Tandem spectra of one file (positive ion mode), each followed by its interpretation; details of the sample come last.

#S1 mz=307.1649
> moz 278.1383; i 100; ion C15H20NO4+
> moz 218.1176; i 64; ion C13H16NO2+
> moz 219.1251; i 11; ion C13H17NO2+•
> moz 307.1635; i 9; ion C16H23N2O4+ precursor
> moz 229.1340; i 9; ion C14H17N2O+
> moz 204.1018; i 8; ion C12H14NO2+
> moz 289.1542; i 7; ion C16H21N2O3+
> moz 275.1386; i 6; ion C15H19N2O3+
> moz 258.1124; i 5; ion C15H16NO3+
> moz 190.1225; i 4; ion C12H16NO+
> moz 203.1074; i 4
> moz 230.1413; i 3
> moz 246.1126; i 3
> moz 250.1434; i 3
> moz 190.0863; i 3
> moz 201.0907; i 2
> moz 257.1289; i 2
> moz 261.1120; i 2
Ion C16H23N2O4+, likely [M+H]+ of C16H22N2O4; structure open. (p = 0.71). It comes off at 290 s.

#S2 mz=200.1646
> moz 140.1434; i 100; ion C9H18N+
> moz 200.1640; i 24; ion C11H22NO2+ precursor
> moz 128.9506; i 4
> moz 84.0808; i 3
> moz 83.0858; i 3
> moz 172.0974; i 3
> moz 109.1014; i 2
> moz 124.0756; i 2
> moz 146.9612; i 2
> moz 126.0815; i 2
Composition C11H22NO2+; not identified further. (p = 1.00). It comes off at 302 s.

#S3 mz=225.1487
> moz 85.0285; i 100; ion C4H5O2+
> moz 207.1380; i 93; ion C13H19O2+
> moz 123.1168; i 62; ion C9H15+
> moz 225.1486; i 26; ion C13H21O3+ precursor
> moz 99.0441; i 11; ion C5H7O2+
> moz 151.0754; i 10; ion C9H11O2+
> moz 167.1067; i 10; ion C10H15O2+
> moz 107.0855; i 10; ion C8H11+
> moz 121.1012; i 8
> moz 123.0805; i 8; ion C8H11O+
> moz 125.0961; i 7; ion C8H13O+
> moz 149.0961; i 6; ion C10H13O+
> moz 183.1379; i 6; ion C11H19O2+
> moz 139.1117; i 5; ion C9H15O+
> moz 81.0700; i 5; ion C6H9+
> moz 109.0648; i 5; ion C7H9O+
> moz 124.0757; i 4
> moz 95.0855; i 3
> moz 109.1012; i 3
> moz 182.1175; i 3
> moz 165.1273; i 3
Ion C13H21O3+, likely [M+H]+ of C13H20O3; structure open. (p = 0.96). It comes off at 312 s.

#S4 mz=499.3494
> moz 114.0914; i 100; ion C6H12NO+
> moz 210.1489; i 78; ion C12H20NO2+
> moz 499.3486; i 56; ion C25H47N4O6+ precursor
> moz 241.1546; i 23; ion C12H21N2O3+
> moz 337.2128; i 19; ion C18H29N2O4+
> moz 369.2395; i 19; ion C19H33N2O5+
> moz 182.1538; i 15; ion C11H20NO+
> moz 242.1746; i 14; ion C13H24NO3+
> moz 467.3271; i 14
> moz 227.1757; i 13; ion C12H23N2O2+
> moz 224.1284; i 11; ion C12H18NO3+
> moz 128.0706; i 11; ion C6H10NO2+
> moz 228.1596; i 11; ion C12H22NO3+
> moz 111.0440; i 10; ion C6H7O2+
> moz 100.1119; i 10; ion C6H14N+
> moz 96.0808; i 9; ion C6H10N+
> moz 481.3379; i 8; ion C25H45N4O5+
> moz 206.1171; i 7; ion C12H16NO2+
> moz 259.2007; i 5; ion C13H27N2O3+
> moz 209.1641; i 5; ion C12H21N2O+
> moz 97.0645; i 4; ion C6H9O+
> moz 109.0650; i 3
Ion C25H47N4O6+, likely [M+H]+ of C25H46N4O6; structure open. Class: Fatty Acyls. (p = 0.99). It comes off at 309 s.

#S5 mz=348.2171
> moz 348.2171; i 100; ion C20H30NO4+ precursor
> moz 304.1901; i 17; ion C18H26NO3+
> moz 272.2007; i 13; ion C18H26NO+
> moz 302.2108; i 9; ion C19H28NO2+
> moz 200.1433; i 8; ion C14H18N+
> moz 187.1353; i 5; ion C13H17N+•
> moz 146.0963; i 5; ion C10H12N+
> moz 172.1116; i 2; ion C12H14N+
> moz 214.1587; i 2; ion C15H20N+
> moz 286.2159; i 2; ion C19H28NO+
> moz 188.1432; i 2; ion C13H18N+
> moz 330.1703; i 1
> moz 186.1278; i 1; ion C13H16N+
> moz 215.1667; i 1
> moz 158.0960; i 1; ion C11H12N+
> moz 286.1800; i 1; ion C18H24NO2+
> moz 244.1696; i 1; ion C16H22NO+
> moz 258.1493; i 1; ion C16H20NO2+
> moz 226.1589; i 1; ion C16H20N+
> moz 202.1592; i 1
> moz 330.2067; i 1
> moz 212.1444; i 1
Ion C20H30NO4+, likely [M+H]+ of C20H29NO4; structure open. (p = 0.72). It comes off at 289 s.

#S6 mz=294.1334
> moz 234.1124; i 100; ion C13H16NO3+
> moz 294.1331; i 84; ion C15H20NO5+ precursor
> moz 190.0862; i 10; ion C11H12NO2+
> moz 276.1243; i 9; ion C15H18NO4+
> moz 276.1602; i 8
> moz 216.1022; i 7; ion C13H14NO2+
> moz 248.1274; i 6; ion C14H18NO3+
> moz 277.1517; i 4
> moz 276.1015; i 4
> moz 248.1998; i 4
> moz 258.1136; i 3
> moz 258.0930; i 3
> moz 124.0755; i 3
> moz 223.0949; i 3
> moz 206.1181; i 3
> moz 262.1068; i 2
> moz 244.0975; i 2
> moz 178.0863; i 2
> moz 262.1454; i 2
> moz 164.0707; i 2
Ion C15H20NO5+, likely [M+H]+ of C15H19NO5; structure open. (p = 0.73). It comes off at 284 s.

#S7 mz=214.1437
> moz 153.0910; i 100; ion C9H13O2+
> moz 111.0440; i 45; ion C6H7O2+
> moz 141.0004; i 23
> moz 178.1226; i 14; ion C11H16NO+
> moz 158.0270; i 13
> moz 114.0913; i 12; ion C6H12NO+
> moz 196.1333; i 6; ion C11H18NO2+
> moz 125.0961; i 5; ion C8H13O+
> moz 121.0885; i 5
> moz 95.0489; i 4; ion C6H7O+
> moz 124.0759; i 4
> moz 100.1122; i 3
> moz 197.1181; i 2
> moz 105.0701; i 2
> moz 107.0856; i 2
> moz 150.0915; i 2
Composition C11H20NO3+; not identified further. (p = 0.99). It comes off at 279 s.

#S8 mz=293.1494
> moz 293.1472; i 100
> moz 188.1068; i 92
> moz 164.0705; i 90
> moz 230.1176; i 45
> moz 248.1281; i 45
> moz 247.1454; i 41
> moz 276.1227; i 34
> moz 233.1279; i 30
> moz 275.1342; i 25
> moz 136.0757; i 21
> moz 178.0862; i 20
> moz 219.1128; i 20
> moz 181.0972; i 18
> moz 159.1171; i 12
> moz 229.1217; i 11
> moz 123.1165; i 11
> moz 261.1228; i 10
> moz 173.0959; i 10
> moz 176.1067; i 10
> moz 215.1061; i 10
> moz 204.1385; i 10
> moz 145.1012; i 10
Unassigned. It comes off at 293 s.

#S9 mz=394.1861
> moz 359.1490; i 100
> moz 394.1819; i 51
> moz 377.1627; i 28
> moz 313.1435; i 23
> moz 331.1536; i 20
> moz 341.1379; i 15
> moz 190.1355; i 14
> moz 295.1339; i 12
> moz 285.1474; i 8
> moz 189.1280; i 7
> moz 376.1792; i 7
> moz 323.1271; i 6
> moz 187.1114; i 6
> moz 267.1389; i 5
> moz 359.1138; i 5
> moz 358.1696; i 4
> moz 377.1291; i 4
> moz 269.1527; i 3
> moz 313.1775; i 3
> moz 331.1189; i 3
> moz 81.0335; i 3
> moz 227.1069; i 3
Not annotated. It comes off at 278 s.

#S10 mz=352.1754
> moz 352.1755; i 100; ion C18H26NO6+ precursor
> moz 335.1498; i 40; ion C18H23O6+
> moz 317.1388; i 27; ion C18H21O5+
> moz 334.2020; i 17
> moz 334.1660; i 16; ion C18H24NO5+
> moz 316.1905; i 16
> moz 306.1699; i 12; ion C17H24NO4+
> moz 298.1792; i 12
> moz 271.1331; i 10; ion C17H19O3+
> moz 299.1274; i 10; ion C18H19O4+
> moz 335.1121; i 9
> moz 289.1413; i 9
> moz 334.1298; i 8
> moz 274.1447; i 6; ion C16H20NO3+
> moz 320.1486; i 6; ion C17H22NO5+
> moz 316.1552; i 6; ion C18H22NO4+
> moz 307.1630; i 6
> moz 288.1617; i 6
> moz 147.0805; i 5; ion C10H11O+
> moz 157.1011; i 5; ion C12H13+
> moz 95.0490; i 5; ion C6H7O+
> moz 317.1761; i 5
Composition C18H26NO6+; not identified further. (p = 1.00). It comes off at 283 s.

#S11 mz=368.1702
> moz 351.1443; i 100; ion C18H23O7+
> moz 333.1328; i 71; ion C18H21O6+
> moz 368.1707; i 41; ion C18H26NO7+ precursor
> moz 333.1697; i 37
> moz 305.1379; i 32; ion C17H21O5+
> moz 315.1586; i 31
> moz 315.1217; i 31; ion C18H19O5+
> moz 287.1275; i 30; ion C17H19O4+
> moz 351.1831; i 27
> moz 350.1599; i 20; ion C18H24NO6+
> moz 269.1176; i 17; ion C17H17O3+
> moz 259.1321; i 16; ion C16H19O3+
> moz 243.1378; i 16; ion C16H19O2+
> moz 241.1226; i 15; ion C16H17O2+
> moz 273.1120; i 15; ion C16H17O4+
> moz 269.1509; i 14
> moz 227.1053; i 14
> moz 157.1010; i 12; ion C12H13+
> moz 245.1171; i 12; ion C15H17O3+
> moz 273.1486; i 12; ion C17H21O3+
> moz 350.2334; i 12
> moz 287.1628; i 11
Ion C18H26NO7+, likely [M+NH4]+ of C18H22O7; structure open. (p = 0.97). It comes off at 284 s.

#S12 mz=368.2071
> moz 103.0390; i 100; ion C4H7O3+
> moz 351.1809; i 89; ion C19H27O6+
> moz 351.1436; i 87
> moz 333.1700; i 75; ion C19H25O5+
> moz 333.1327; i 75
> moz 315.1586; i 57; ion C19H23O4+
> moz 287.1635; i 49; ion C18H23O3+
> moz 305.1745; i 42; ion C18H25O4+
> moz 305.1381; i 39; ion C17H21O5+
> moz 287.1277; i 37; ion C17H19O4+
> moz 229.1224; i 30
> moz 315.1220; i 29
> moz 259.1688; i 25; ion C17H23O2+
> moz 269.1534; i 23; ion C18H21O2+
> moz 259.1331; i 20; ion C16H19O3+
> moz 221.0654; i 20
> moz 113.0232; i 18; ion C5H5O3+
> moz 241.1232; i 17; ion C16H17O2+
> moz 297.1479; i 16; ion C19H21O3+
> moz 350.1640; i 16
> moz 368.2065; i 16; ion C19H30NO6+ precursor
> moz 269.1176; i 15; ion C17H17O3+
Ion C19H30NO6+, likely [M+NH4]+ of C19H26O6; structure open. (p = 0.96). It comes off at 300 s.

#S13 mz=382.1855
> moz 347.1496; i 100; ion C19H23O6+
> moz 365.1609; i 94; ion C19H25O7+
> moz 329.1386; i 47; ion C19H21O5+
> moz 301.1429; i 43; ion C18H21O4+
> moz 382.1863; i 30; ion C19H28NO7+ precursor
> moz 365.1230; i 29
> moz 319.1547; i 24; ion C18H23O5+
> moz 319.1165; i 20; ion C17H19O6+
> moz 283.1330; i 17; ion C18H19O3+
> moz 347.1124; i 16
> moz 257.1531; i 16; ion C17H21O2+
> moz 287.1274; i 16; ion C17H19O4+
> moz 364.1770; i 15; ion C19H26NO6+
> moz 273.1129; i 15; ion C16H17O4+
> moz 241.1222; i 15; ion C16H17O2+
> moz 213.1271; i 14; ion C15H17O+
> moz 187.1115; i 14; ion C13H15O+
> moz 173.0964; i 14; ion C12H13O+
> moz 259.1326; i 13; ion C16H19O3+
> moz 229.1223; i 12; ion C15H17O2+
> moz 329.1750; i 12
> moz 301.1090; i 11
Composition C19H28NO7+; not identified further. (p = 1.00). It comes off at 280 s.

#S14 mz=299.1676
> moz 299.1671; i 100; ion C16H27O3S+ precursor
> moz 173.1326; i 21; ion C13H17+
> moz 81.0700; i 16; ion C6H9+
> moz 95.0855; i 16; ion C7H11+
> moz 93.0699; i 14; ion C7H9+
> moz 143.0161; i 14; ion C6H7O2S+
> moz 123.1168; i 13; ion C9H15+
> moz 107.0855; i 13; ion C8H11+
> moz 131.0161; i 9; ion C5H7O2S+
> moz 131.0856; i 8; ion C10H11+
> moz 121.1011; i 8
> moz 163.0754; i 8; ion C10H11O2+
> moz 121.0647; i 7; ion C8H9O+
> moz 145.1013; i 6
> moz 105.0699; i 6; ion C8H9+
> moz 163.1481; i 5; ion C12H19+
> moz 187.1483; i 5; ion C14H19+
> moz 83.0857; i 5; ion C6H11+
> moz 133.1010; i 5
> moz 191.1428; i 5; ion C13H19O+
> moz 119.0162; i 5; ion C4H7O2S+
> moz 149.1323; i 4; ion C11H17+
The ion is best explained as C16H27O3S+. It comes off at 305 s.

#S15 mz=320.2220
> moz 320.2214; i 100; ion C19H30NO3+ precursor
> moz 260.2005; i 16; ion C17H26NO+
> moz 278.2111; i 16; ion C17H28NO2+
> moz 302.2094; i 6
> moz 110.0965; i 5; ion C7H12N+
> moz 242.1903; i 5; ion C17H24N+
> moz 261.1237; i 4
> moz 302.1397; i 4
> moz 107.0855; i 3; ion C8H11+
> moz 93.0698; i 3; ion C7H9+
> moz 96.0807; i 2; ion C6H10N+
> moz 136.1122; i 2; ion C9H14N+
> moz 152.1069; i 2; ion C9H14NO+
> moz 95.0857; i 2; ion C7H11+
> moz 81.0701; i 2; ion C6H9+
> moz 133.1016; i 2
> moz 119.0851; i 2; ion C9H11+
> moz 105.0699; i 2; ion C8H9+
> moz 302.1749; i 2
> moz 79.0542; i 2; ion C6H7+
> moz 274.1447; i 2
> moz 145.1009; i 2
Composition C19H30NO3+; not identified further. (p = 1.00). It comes off at 277 s.

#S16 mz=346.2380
> moz 346.2381; i 100; ion C21H32NO3+ precursor
> moz 190.1226; i 21; ion C12H16NO+
> moz 171.1165; i 6; ion C13H15+
> moz 105.0699; i 6; ion C8H9+
> moz 100.0757; i 5; ion C5H10NO+
> moz 311.1486; i 3
> moz 293.1382; i 3
> moz 123.0804; i 2; ion C8H11O+
> moz 302.2108; i 2; ion C19H28NO2+
> moz 162.1277; i 2; ion C11H16N+
> moz 328.1576; i 2
> moz 91.0541; i 2; ion C7H7+
> moz 329.1548; i 1
> moz 85.0649; i 1; ion C5H9O+
> moz 189.1272; i 1; ion C13H17O+
> moz 119.0852; i 1; ion C9H11+
> moz 83.0492; i 1; ion C5H7O+
> moz 149.0963; i 1; ion C10H13O+
> moz 95.0855; i 1; ion C7H11+
> moz 251.1266; i 1
> moz 93.0700; i 1; ion C7H9+
> moz 121.1010; i 1
Composition C21H32NO3+; not identified further. (p = 0.99). It comes off at 289 s.

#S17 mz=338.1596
> moz 321.1338; i 100; ion C17H21O6+
> moz 338.1598; i 67; ion C17H24NO6+ precursor
> moz 303.1224; i 53; ion C17H19O5+
> moz 275.1263; i 34
> moz 320.1505; i 28; ion C17H22NO5+
> moz 257.1167; i 28; ion C16H17O3+
> moz 303.1587; i 22
> moz 321.1713; i 17
> moz 229.1222; i 17; ion C15H17O2+
> moz 285.1119; i 14; ion C17H17O4+
> moz 320.1872; i 12
> moz 302.1415; i 12
> moz 285.1476; i 11
> moz 257.1530; i 11
> moz 215.1064; i 11; ion C14H15O2+
> moz 187.1115; i 10; ion C13H15O+
> moz 135.0802; i 10
> moz 302.1756; i 10
> moz 278.1405; i 9
> moz 292.1548; i 9; ion C16H22NO4+
> moz 239.1061; i 9; ion C16H15O2+
> moz 171.1168; i 9; ion C13H15+
Composition C17H24NO6+; not identified further. (p = 1.00). It comes off at 285 s.

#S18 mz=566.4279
> moz 566.4274; i 100; ion C30H56N5O5+ precursor
> moz 548.4168; i 28; ion C30H54N5O4+
> moz 114.0913; i 18; ion C6H12NO+
> moz 213.1961; i 14; ion C12H25N2O+
> moz 209.1648; i 13; ion C12H21N2O+
> moz 196.1695; i 13; ion C12H22NO+
> moz 100.1120; i 12; ion C6H14N+
> moz 326.2801; i 11; ion C18H36N3O2+
> moz 322.2488; i 9; ion C18H32N3O2+
> moz 439.3641; i 8; ion C24H47N4O3+
> moz 435.3330; i 8; ion C24H43N4O3+
> moz 309.2534; i 6; ion C18H33N2O2+
> moz 96.0809; i 5; ion C6H10N+
> moz 210.1487; i 4; ion C12H20NO2+
> moz 226.1913; i 3; ion C12H24N3O+
> moz 228.1596; i 3; ion C12H22NO3+
> moz 339.2755; i 3; ion C18H35N4O2+
> moz 453.3440; i 3; ion C24H45N4O4+
> moz 230.2225; i 2; ion C12H28N3O+
> moz 308.2683; i 2; ion C18H34N3O+
> moz 223.1440; i 2; ion C12H19N2O2+
> moz 113.1072; i 2; ion C6H13N2+
Ion C30H56N5O5+, likely [M+H]+ of C30H55N5O5; structure open. (p = 0.95). It comes off at 299 s.

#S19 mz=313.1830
> moz 141.0732; i 100; ion C8H13S+
> moz 313.1837; i 97; ion C17H29O3S+ precursor
> moz 123.1167; i 47; ion C9H15+
> moz 81.0700; i 44; ion C6H9+
> moz 93.0699; i 32; ion C7H9+
> moz 173.1325; i 31; ion C13H17+
> moz 103.0389; i 27; ion C4H7O3+
> moz 187.1485; i 25; ion C14H19+
> moz 107.0855; i 17; ion C8H11+
> moz 141.0369; i 15; ion C7H9OS+
> moz 121.1011; i 13
> moz 131.0855; i 13; ion C10H11+
> moz 145.1009; i 12
> moz 95.0854; i 12; ion C7H11+
> moz 91.0542; i 10; ion C7H7+
> moz 295.0263; i 10
> moz 211.1507; i 9; ion C13H23S+
> moz 105.0699; i 9; ion C8H9+
> moz 151.0579; i 9; ion C9H11S+
> moz 165.0733; i 8; ion C10H13S+
> moz 117.0696; i 8; ion C9H9+
> moz 79.0544; i 7; ion C6H7+
The ion is best explained as C17H29O3S+. It comes off at 298 s.

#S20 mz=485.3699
> moz 485.3695; i 100; ion C25H49N4O5+ precursor
> moz 100.1120; i 34; ion C6H14N+
> moz 210.1488; i 24; ion C12H20NO2+
> moz 209.1647; i 16; ion C12H21N2O+
> moz 259.2010; i 6; ion C13H27N2O3+
> moz 182.1537; i 5; ion C11H20NO+
> moz 227.1755; i 4; ion C12H23N2O2+
> moz 453.3436; i 4; ion C24H45N4O4+
> moz 467.3574; i 3; ion C25H47N4O4+
> moz 242.1746; i 3; ion C13H24NO3+
> moz 111.0444; i 3; ion C6H7O2+
> moz 128.0706; i 3; ion C6H10NO2+
> moz 337.2117; i 2
> moz 83.0857; i 2; ion C6H11+
> moz 228.1593; i 2; ion C12H22NO3+
> moz 343.3077; i 2; ion C18H39N4O2+
> moz 226.1912; i 2; ion C12H24N3O+
> moz 139.0865; i 2; ion C7H11N2O+
> moz 117.1385; i 2; ion C6H17N2+
> moz 83.0491; i 1; ion C5H7O+
> moz 326.2801; i 1
> moz 369.2382; i 1
Ion C25H49N4O5+, likely [M+H]+ of C25H48N4O5; structure open. (p = 0.99). It comes off at 276 s.

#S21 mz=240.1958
> moz 104.0706; i 100; ion C4H10NO2+
> moz 240.1957; i 76; ion C14H26NO2+ precursor
> moz 172.1331; i 54; ion C9H18NO2+
> moz 87.0441; i 26; ion C4H7O2+
> moz 86.0601; i 17; ion C4H8NO+
> moz 116.0705; i 10; ion C5H10NO2+
> moz 170.1176; i 9; ion C9H16NO2+
> moz 98.0601; i 8; ion C5H8NO+
> moz 222.1484; i 3
> moz 102.0548; i 3
> moz 84.0809; i 3
> moz 152.1062; i 3
> moz 180.1008; i 2
> moz 223.0958; i 2
Composition C14H26NO2+; not identified further. (p = 1.00). It comes off at 295 s.

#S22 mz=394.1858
> moz 377.1600; i 100; ion C20H25O7+
> moz 359.1495; i 81; ion C20H23O6+
> moz 394.1850; i 55; ion C20H28NO7+ precursor
> moz 313.1436; i 44; ion C19H21O4+
> moz 341.1385; i 33; ion C20H21O5+
> moz 331.1554; i 32; ion C19H23O5+
> moz 376.1801; i 25
> moz 285.1479; i 19; ion C18H21O3+
> moz 109.0648; i 17; ion C7H9O+
> moz 271.1332; i 17; ion C17H19O3+
> moz 341.1760; i 15
> moz 376.1398; i 15
> moz 331.1170; i 15; ion C18H19O6+
> moz 377.1216; i 14
> moz 269.1549; i 14
> moz 119.0857; i 13; ion C9H11+
> moz 359.1851; i 13
> moz 359.1129; i 10
> moz 313.1770; i 9
> moz 124.0759; i 8
> moz 185.0963; i 8; ion C13H13O+
> moz 135.0808; i 8
Ion C20H28NO7+, likely [M+NH4]+ of C20H24O7; structure open. (p = 0.95). It comes off at 301 s.

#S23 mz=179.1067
> moz 179.1064; i 100; ion C11H15O2+ precursor
> moz 133.1011; i 40
> moz 161.0961; i 22; ion C11H13O+
> moz 107.0855; i 20; ion C8H11+
> moz 105.0699; i 9; ion C8H9+
> moz 93.0699; i 7; ion C7H9+
> moz 119.0855; i 6; ion C9H11+
> moz 91.0541; i 4; ion C7H7+
> moz 137.0961; i 4; ion C9H13O+
> moz 121.0646; i 4; ion C8H9O+
> moz 151.1119; i 4; ion C10H15O+
> moz 133.0648; i 2; ion C9H9O+
> moz 109.1011; i 2; ion C8H13+
> moz 135.1169; i 2; ion C10H15+
> moz 95.0492; i 2; ion C6H7O+
> moz 137.0599; i 2; ion C8H9O2+
> moz 161.0596; i 2
> moz 81.0700; i 2; ion C6H9+
> moz 123.0441; i 2
> moz 109.0647; i 2
> moz 123.1168; i 2
> moz 95.0857; i 2
Composition C11H15O2+; not identified further. (p = 1.00). It comes off at 297 s.

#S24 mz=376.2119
> moz 376.2117; i 100; ion C21H30NO5+ precursor
> moz 206.1176; i 18; ion C12H16NO2+
> moz 358.2020; i 10; ion C21H28NO4+
> moz 332.2219; i 6; ion C20H30NO3+
> moz 107.0855; i 4; ion C8H11+
> moz 345.1746; i 4
> moz 153.0910; i 3; ion C9H13O2+
> moz 125.0961; i 2; ion C8H13O+
> moz 93.0698; i 2; ion C7H9+
> moz 260.1469; i 1
> moz 340.1914; i 1; ion C21H26NO3+
> moz 316.1910; i 1; ion C19H26NO3+
> moz 298.1803; i 1; ion C19H24NO2+
> moz 109.0650; i 1; ion C7H9O+
> moz 359.1519; i 1
> moz 81.0700; i 1; ion C6H9+
> moz 111.0804; i 1; ion C7H11O+
> moz 109.1011; i 1
> moz 234.1492; i 1
> moz 97.1013; i 1
> moz 358.1671; i 1
> moz 188.1075; i 1
Composition C21H30NO5+; not identified further. (p = 1.00). It comes off at 300 s.

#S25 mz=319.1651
> moz 287.1386; i 100; ion C16H19N2O3+
> moz 319.1642; i 24; ion C17H23N2O4+ precursor
> moz 259.1440; i 11; ion C15H19N2O2+
> moz 242.1175; i 8; ion C15H16NO2+
> moz 270.1122; i 7; ion C16H16NO3+
> moz 245.1288; i 6; ion C14H17N2O2+
> moz 122.0600; i 6; ion C7H8NO+
> moz 136.0756; i 5; ion C8H10NO+
> moz 164.0707; i 4; ion C9H10NO2+
> moz 94.0651; i 3
> moz 124.0757; i 2
> moz 301.1480; i 2
Composition C17H23N2O4+; not identified further. (p = 0.97). It comes off at 286 s.

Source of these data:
Source given for the study: environmental samples
Acquired on: Q Exactive
This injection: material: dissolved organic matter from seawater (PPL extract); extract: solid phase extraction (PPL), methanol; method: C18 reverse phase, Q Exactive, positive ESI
Title: Lab ETNP 2017 and 2018
Repository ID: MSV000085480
